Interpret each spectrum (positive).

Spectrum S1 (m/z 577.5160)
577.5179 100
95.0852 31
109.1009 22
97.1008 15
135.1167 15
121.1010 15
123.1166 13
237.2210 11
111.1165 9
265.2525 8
Ion formula C37H69O4+; adduct and structure open. Confidence 1.00. It comes off at 49.5 min.
Peak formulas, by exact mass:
- 95.0852 C7H11+
- 97.1008 C7H13+
- 109.1009 C8H13+
- 111.1165 C8H15+
- 121.1010 C9H13+
- 123.1166 C9H15+
- 135.1167 C10H15+
- 237.2210 C16H29O+
- 265.2525 C18H33O+
- 577.5179 precursor

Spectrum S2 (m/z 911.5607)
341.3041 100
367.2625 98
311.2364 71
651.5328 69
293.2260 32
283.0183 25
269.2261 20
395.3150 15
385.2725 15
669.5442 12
C49H84O13P+; most likely C49H83O13P as [M+H]+. No structure assigned. Confidence 0.94. It comes off at 49.6 min.
Peak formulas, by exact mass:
- 269.2261 C20H29+
- 293.2260 C22H29+
- 311.2364 C22H31O+
- 341.3041 C21H41O3+
- 367.2625 C25H35O2+
- 395.3150 C24H43O4+

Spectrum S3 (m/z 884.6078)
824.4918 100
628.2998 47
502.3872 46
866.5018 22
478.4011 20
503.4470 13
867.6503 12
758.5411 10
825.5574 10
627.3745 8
No annotation. It comes off at 52.9 min.

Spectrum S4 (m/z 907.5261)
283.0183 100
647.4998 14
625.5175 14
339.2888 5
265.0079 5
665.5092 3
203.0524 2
C47H81NaO13P+; most likely C47H81O13P as [M+Na]+. No structure assigned. Confidence 0.98. It comes off at 45.5 min.
Peak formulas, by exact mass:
- 265.0079 C6H11NaO8P+
- 283.0183 C6H13NaO9P+
- 339.2888 C21H39O3+

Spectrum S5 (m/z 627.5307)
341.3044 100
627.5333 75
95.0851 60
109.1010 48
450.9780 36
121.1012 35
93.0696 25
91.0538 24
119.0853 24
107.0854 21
C41H71O4+; most likely C41H72O5 as [M+H-H2O]+. No structure assigned. Likely class: Glycerolipids. Confidence 0.92. It comes off at 49.9 min.
Peak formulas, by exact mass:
- 91.0538 C7H7+
- 93.0696 C7H9+
- 95.0851 C7H11+
- 107.0854 C8H11+
- 109.1010 C8H13+
- 119.0853 C9H11+
- 121.1012 C9H13+
- 341.3044 C21H41O3+
- 627.5333 precursor

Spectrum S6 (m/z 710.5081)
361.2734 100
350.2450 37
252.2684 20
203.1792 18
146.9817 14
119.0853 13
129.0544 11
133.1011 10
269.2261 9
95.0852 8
Ion formula C40H73NO7P+; adduct and structure open. Confidence 1.00. It comes off at 53.7 min.
Peak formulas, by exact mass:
- 95.0852 C7H11+
- 119.0853 C9H11+
- 129.0544 C6H9O3+
- 133.1011 C10H13+
- 203.1792 C15H23+
- 252.2684 C17H34N+
- 269.2261 C20H29+
- 350.2450 C17H37NO4P+
- 361.2734 C23H37O3+

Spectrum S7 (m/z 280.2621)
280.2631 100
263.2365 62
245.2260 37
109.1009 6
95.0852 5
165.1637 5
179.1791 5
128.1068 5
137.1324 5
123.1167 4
Ion formula C18H34NO+; adduct and structure open. Confidence 1.00. It comes off at 43.0 min.
Peak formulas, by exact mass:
- 95.0852 C7H11+
- 109.1009 C8H13+
- 123.1167 C9H15+
- 128.1068 C7H14NO+
- 137.1324 C10H17+
- 165.1637 C12H21+
- 179.1791 C13H23+
- 245.2260 C18H29+
- 263.2365 C18H31O+
- 280.2631 precursor

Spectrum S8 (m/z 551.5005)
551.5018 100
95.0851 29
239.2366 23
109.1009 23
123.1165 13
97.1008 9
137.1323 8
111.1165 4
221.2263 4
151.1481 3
Ion formula C35H67O4+; adduct and structure open. Confidence 1.00. It comes off at 48.1 min.
Peak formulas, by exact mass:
- 95.0851 C7H11+
- 97.1008 C7H13+
- 109.1009 C8H13+
- 111.1165 C8H15+
- 123.1165 C9H15+
- 137.1323 C10H17+
- 151.1481 C11H19+
- 221.2263 C16H29+
- 239.2366 C16H31O+
- 551.5018 precursor

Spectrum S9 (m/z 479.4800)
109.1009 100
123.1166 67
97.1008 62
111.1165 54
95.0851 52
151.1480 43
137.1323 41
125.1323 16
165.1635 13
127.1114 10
The ion is best explained as C32H63O2+. It comes off at 47.6 min.
Peak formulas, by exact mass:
- 95.0851 C7H11+
- 97.1008 C7H13+
- 109.1009 C8H13+
- 111.1165 C8H15+
- 123.1166 C9H15+
- 125.1323 C9H17+
- 127.1114 C8H15O+
- 137.1323 C10H17+
- 151.1480 C11H19+
- 165.1635 C12H21+

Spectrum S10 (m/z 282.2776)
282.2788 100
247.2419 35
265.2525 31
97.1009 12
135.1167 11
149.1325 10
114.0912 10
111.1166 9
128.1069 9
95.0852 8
C18H35NO, seen as [M+H]+: FA 18:1 amide. It comes off at 48.6 min.
Peak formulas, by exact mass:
- 95.0852 C7H11+
- 97.1009 C7H13+
- 111.1166 C8H15+
- 114.0912 C6H12NO+
- 128.1069 C7H14NO+
- 135.1167 C10H15+
- 149.1325 C11H17+
- 247.2419 C18H31+
- 265.2525 C18H33O+
- 282.2788 precursor

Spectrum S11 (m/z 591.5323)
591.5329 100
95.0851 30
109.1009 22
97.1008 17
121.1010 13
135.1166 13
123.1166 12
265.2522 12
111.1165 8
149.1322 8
Ion formula C38H71O4+; adduct and structure open. Confidence 1.00. It comes off at 51.1 min.
Peak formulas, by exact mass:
- 95.0851 C7H11+
- 97.1008 C7H13+
- 109.1009 C8H13+
- 111.1165 C8H15+
- 121.1010 C9H13+
- 123.1166 C9H15+
- 135.1166 C10H15+
- 149.1322 C11H17+
- 265.2522 C18H33O+
- 591.5329 precursor

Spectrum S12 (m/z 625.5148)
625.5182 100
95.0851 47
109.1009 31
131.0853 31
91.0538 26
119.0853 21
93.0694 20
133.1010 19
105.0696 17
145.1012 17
C41H69O4+; most likely C41H70O5 as [M+H-H2O]+. No structure assigned. Likely class: Glycerolipids. Confidence 0.98. It comes off at 45.3 min.
Peak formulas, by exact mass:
- 91.0538 C7H7+
- 93.0694 C7H9+
- 95.0851 C7H11+
- 105.0696 C8H9+
- 109.1009 C8H13+
- 119.0853 C9H11+
- 131.0853 C10H11+
- 133.1010 C10H13+
- 145.1012 C11H13+
- 625.5182 precursor

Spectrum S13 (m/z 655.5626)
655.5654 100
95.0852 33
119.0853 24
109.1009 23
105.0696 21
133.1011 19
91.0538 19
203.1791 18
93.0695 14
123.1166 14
C43H75O4+; most likely C43H76O5 as [M+H-H2O]+. No structure assigned. Confidence 0.97. It comes off at 52.7 min.
Peak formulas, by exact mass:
- 91.0538 C7H7+
- 93.0695 C7H9+
- 95.0852 C7H11+
- 105.0696 C8H9+
- 109.1009 C8H13+
- 119.0853 C9H11+
- 123.1166 C9H15+
- 133.1011 C10H13+
- 203.1791 C15H23+
- 655.5654 precursor

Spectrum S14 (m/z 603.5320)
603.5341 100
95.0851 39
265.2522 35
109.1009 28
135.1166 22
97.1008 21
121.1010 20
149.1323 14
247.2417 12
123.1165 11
C39H71O4+; most likely C39H72O5 as [M+H-H2O]+. No structure assigned. Likely class: Glycerolipids. Confidence 0.96. It comes off at 49.3 min.
Peak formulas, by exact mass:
- 95.0851 C7H11+
- 97.1008 C7H13+
- 109.1009 C8H13+
- 121.1010 C9H13+
- 123.1165 C9H15+
- 135.1166 C10H15+
- 149.1323 C11H17+
- 247.2417 C18H31+
- 265.2522 C18H33O+
- 603.5341 precursor

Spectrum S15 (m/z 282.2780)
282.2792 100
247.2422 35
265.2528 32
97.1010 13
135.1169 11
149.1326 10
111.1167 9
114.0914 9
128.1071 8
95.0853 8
C18H35NO, seen as [M+H]+: FA 18:1 amide. It comes off at 43.3 min.
Peak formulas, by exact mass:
- 95.0853 C7H11+
- 97.1010 C7H13+
- 111.1167 C8H15+
- 114.0914 C6H12NO+
- 128.1071 C7H14NO+
- 135.1169 C10H15+
- 149.1326 C11H17+
- 247.2422 C18H31+
- 265.2528 C18H33O+
- 282.2792 precursor

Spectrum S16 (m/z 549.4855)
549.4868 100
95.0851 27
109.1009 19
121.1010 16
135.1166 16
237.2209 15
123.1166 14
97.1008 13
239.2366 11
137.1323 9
C35H65O4+; most likely C35H66O5 as [M+H-H2O]+. No structure assigned. Confidence 0.92. It comes off at 43.5 min.
Peak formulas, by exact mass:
- 95.0851 C7H11+
- 97.1008 C7H13+
- 109.1009 C8H13+
- 121.1010 C9H13+
- 123.1166 C9H15+
- 135.1166 C10H15+
- 137.1323 C10H17+
- 237.2209 C16H29O+
- 239.2366 C16H31O+
- 549.4868 precursor

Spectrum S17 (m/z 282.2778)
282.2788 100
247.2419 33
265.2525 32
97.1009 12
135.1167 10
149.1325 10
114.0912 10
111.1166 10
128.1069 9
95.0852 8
Lipid FA 18:1 amide (C18H35NO, [M+H]+), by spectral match. The chain is known only by its carbons and double bonds. It comes off at 45.5 min.
Peak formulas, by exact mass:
- 95.0852 C7H11+
- 97.1009 C7H13+
- 111.1166 C8H15+
- 114.0912 C6H12NO+
- 128.1069 C7H14NO+
- 135.1167 C10H15+
- 149.1325 C11H17+
- 247.2419 C18H31+
- 265.2525 C18H33O+
- 282.2788 precursor

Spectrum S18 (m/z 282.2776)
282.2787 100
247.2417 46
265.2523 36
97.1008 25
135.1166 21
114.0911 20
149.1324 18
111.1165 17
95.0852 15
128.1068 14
C18H35NO, seen as [M+H]+: FA 18:1 amide. It comes off at 52.9 min.
Peak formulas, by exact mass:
- 95.0852 C7H11+
- 97.1008 C7H13+
- 111.1165 C8H15+
- 114.0911 C6H12NO+
- 128.1068 C7H14NO+
- 135.1166 C10H15+
- 149.1324 C11H17+
- 247.2417 C18H31+
- 265.2523 C18H33O+
- 282.2787 precursor

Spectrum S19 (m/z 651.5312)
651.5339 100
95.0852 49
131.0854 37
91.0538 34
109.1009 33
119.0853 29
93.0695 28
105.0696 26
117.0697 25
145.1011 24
C43H71O4+; most likely C43H72O5 as [M+H-H2O]+. No structure assigned. Confidence 0.95. It comes off at 49.4 min.
Peak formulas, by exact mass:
- 91.0538 C7H7+
- 93.0695 C7H9+
- 95.0852 C7H11+
- 105.0696 C8H9+
- 109.1009 C8H13+
- 117.0697 C9H9+
- 119.0853 C9H11+
- 131.0854 C10H11+
- 145.1011 C11H13+
- 651.5339 precursor

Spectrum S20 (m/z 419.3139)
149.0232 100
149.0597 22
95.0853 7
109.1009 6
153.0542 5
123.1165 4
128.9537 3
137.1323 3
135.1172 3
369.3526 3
C26H43O4+; most likely C26H42O4 as [M+H]+. No structure assigned. Confidence 0.96. It comes off at 43.7 min.
Peak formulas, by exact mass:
- 95.0853 C7H11+
- 109.1009 C8H13+
- 123.1165 C9H15+
- 149.0232 C8H5O3+
- 149.0597 C9H9O2+
- 153.0542 C8H9O3+
Structure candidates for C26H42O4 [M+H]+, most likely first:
- Diisononyl phthalate, CC(C)CCCCCCOC(=O)c1ccccc1C(=O)OCCCCCCC(C)C (24%)
- 2-(16-methylheptadecoxycarbonyl)benzoic acid, CC(C)CCCCCCCCCCCCCCCOC(=O)c1ccccc1C(=O)O (7%)
- 2-octadecoxycarbonylbenzoic acid, CCCCCCCCCCCCCCCCCCOC(=O)c1ccccc1C(=O)O (6%)
- Octyl decyl phthalate, CCCCCCCCCCOC(=O)c1ccccc1C(=O)OCCCCCCCC (4%)
- bis(2,3-dimethylheptan-2-yl) benzene-1,2-dicarboxylate, CCCCC(C)C(C)(C)OC(=O)c1ccccc1C(=O)OC(C)(C)C(C)CCCC (3%)
- something else (56%)

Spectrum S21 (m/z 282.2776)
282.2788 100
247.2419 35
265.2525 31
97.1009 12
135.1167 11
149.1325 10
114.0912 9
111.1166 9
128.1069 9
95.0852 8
Lipid FA 18:1 amide (C18H35NO, [M+H]+), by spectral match. It comes off at 47.6 min.
Peak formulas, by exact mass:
- 95.0852 C7H11+
- 97.1009 C7H13+
- 111.1166 C8H15+
- 114.0912 C6H12NO+
- 128.1069 C7H14NO+
- 135.1167 C10H15+
- 149.1325 C11H17+
- 247.2419 C18H31+
- 265.2525 C18H33O+
- 282.2788 precursor

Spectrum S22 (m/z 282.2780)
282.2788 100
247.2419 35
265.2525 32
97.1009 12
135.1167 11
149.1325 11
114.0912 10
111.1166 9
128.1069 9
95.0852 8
Lipid FA 18:1 amide (C18H35NO, [M+H]+), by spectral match. It comes off at 44.4 min.
Peak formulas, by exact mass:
- 95.0852 C7H11+
- 97.1009 C7H13+
- 111.1166 C8H15+
- 114.0912 C6H12NO+
- 128.1069 C7H14NO+
- 135.1167 C10H15+
- 149.1325 C11H17+
- 247.2419 C18H31+
- 265.2525 C18H33O+
- 282.2788 precursor

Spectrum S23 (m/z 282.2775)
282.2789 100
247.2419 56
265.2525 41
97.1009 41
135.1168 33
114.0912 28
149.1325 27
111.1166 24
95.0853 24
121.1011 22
C18H35NO, seen as [M+H]+: FA 18:1 amide. It comes off at 50.8 min.
Peak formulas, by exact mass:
- 95.0853 C7H11+
- 97.1009 C7H13+
- 111.1166 C8H15+
- 114.0912 C6H12NO+
- 121.1011 C9H13+
- 135.1168 C10H15+
- 149.1325 C11H17+
- 247.2419 C18H31+
- 265.2525 C18H33O+
- 282.2789 precursor

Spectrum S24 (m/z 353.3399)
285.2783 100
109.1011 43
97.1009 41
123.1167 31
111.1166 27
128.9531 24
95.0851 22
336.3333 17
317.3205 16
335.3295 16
C23H45O2+; most likely C23H44O2 as [M+H]+. No structure assigned. Confidence 0.83. It comes off at 43.8 min.
Peak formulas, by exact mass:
- 95.0851 C7H11+
- 97.1009 C7H13+
- 109.1011 C8H13+
- 111.1166 C8H15+
- 123.1167 C9H15+
- 285.2783 C18H37O2+
- 317.3205 C23H41+
- 335.3295 C23H43O+

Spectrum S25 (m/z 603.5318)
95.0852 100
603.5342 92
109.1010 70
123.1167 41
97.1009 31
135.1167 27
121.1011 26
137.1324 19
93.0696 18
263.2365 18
C39H71O4+; most likely C39H72O5 as [M+H-H2O]+. No structure assigned. Confidence 0.92. It comes off at 50.3 min.
Peak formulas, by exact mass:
- 93.0696 C7H9+
- 95.0852 C7H11+
- 97.1009 C7H13+
- 109.1010 C8H13+
- 121.1011 C9H13+
- 123.1167 C9H15+
- 135.1167 C10H15+
- 137.1324 C10H17+
- 263.2365 C18H31O+
- 603.5342 precursor

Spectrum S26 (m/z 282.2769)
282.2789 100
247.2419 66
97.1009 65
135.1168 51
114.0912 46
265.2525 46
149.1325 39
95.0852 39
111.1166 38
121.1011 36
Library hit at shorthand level: FA 18:1 amide | C18H35NO | [M+H]+. It comes off at 51.8 min.
Peak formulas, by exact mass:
- 95.0852 C7H11+
- 97.1009 C7H13+
- 111.1166 C8H15+
- 114.0912 C6H12NO+
- 121.1011 C9H13+
- 135.1168 C10H15+
- 149.1325 C11H17+
- 247.2419 C18H31+
- 265.2525 C18H33O+
- 282.2789 precursor

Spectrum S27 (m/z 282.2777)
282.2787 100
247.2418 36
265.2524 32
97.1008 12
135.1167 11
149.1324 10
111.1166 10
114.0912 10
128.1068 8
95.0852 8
[M+H]+ of FA 18:1 amide, C18H35NO; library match, given at the level the spectrum supports. It comes off at 49.6 min.
Peak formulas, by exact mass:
- 95.0852 C7H11+
- 97.1008 C7H13+
- 111.1166 C8H15+
- 114.0912 C6H12NO+
- 128.1068 C7H14NO+
- 135.1167 C10H15+
- 149.1324 C11H17+
- 247.2418 C18H31+
- 265.2524 C18H33O+
- 282.2787 precursor

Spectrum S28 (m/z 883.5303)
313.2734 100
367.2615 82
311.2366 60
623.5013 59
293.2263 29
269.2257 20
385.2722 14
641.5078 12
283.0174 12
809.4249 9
Lipid PI 38:6 (C47H79O13P, [M+H]+); chains and positions are not fixed. Confidence 0.94. It comes off at 44.0 min.
Peak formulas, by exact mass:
- 269.2257 C20H29+
- 293.2263 C22H29+
- 311.2366 C22H31O+
- 313.2734 C19H37O3+

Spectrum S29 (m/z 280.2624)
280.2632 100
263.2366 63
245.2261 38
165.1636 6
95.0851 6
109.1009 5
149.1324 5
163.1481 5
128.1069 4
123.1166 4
Ion formula C18H34NO+; adduct and structure open. Confidence 1.00. It comes off at 44.0 min.
Peak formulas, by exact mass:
- 95.0851 C7H11+
- 109.1009 C8H13+
- 123.1166 C9H15+
- 128.1069 C7H14NO+
- 149.1324 C11H17+
- 163.1481 C12H19+
- 165.1636 C12H21+
- 245.2261 C18H29+
- 263.2366 C18H31O+
- 280.2632 precursor

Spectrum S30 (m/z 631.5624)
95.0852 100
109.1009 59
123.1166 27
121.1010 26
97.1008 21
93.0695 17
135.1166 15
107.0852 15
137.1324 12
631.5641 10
Ion formula probably C41H75O4+. It comes off at 53.4 min.
Peak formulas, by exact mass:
- 93.0695 C7H9+
- 95.0852 C7H11+
- 97.1008 C7H13+
- 107.0852 C8H11+
- 109.1009 C8H13+
- 121.1010 C9H13+
- 123.1166 C9H15+
- 135.1166 C10H15+
- 137.1324 C10H17+
- 631.5641 precursor

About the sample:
Species: Homo sapiens
MS platform: LTQ Orbitrap Velos
Time: 12 hours
Method: lipidomics, positive mode
Treatment: icMERS-CoV infection
Material: Calu-3 2B4 cells
Project: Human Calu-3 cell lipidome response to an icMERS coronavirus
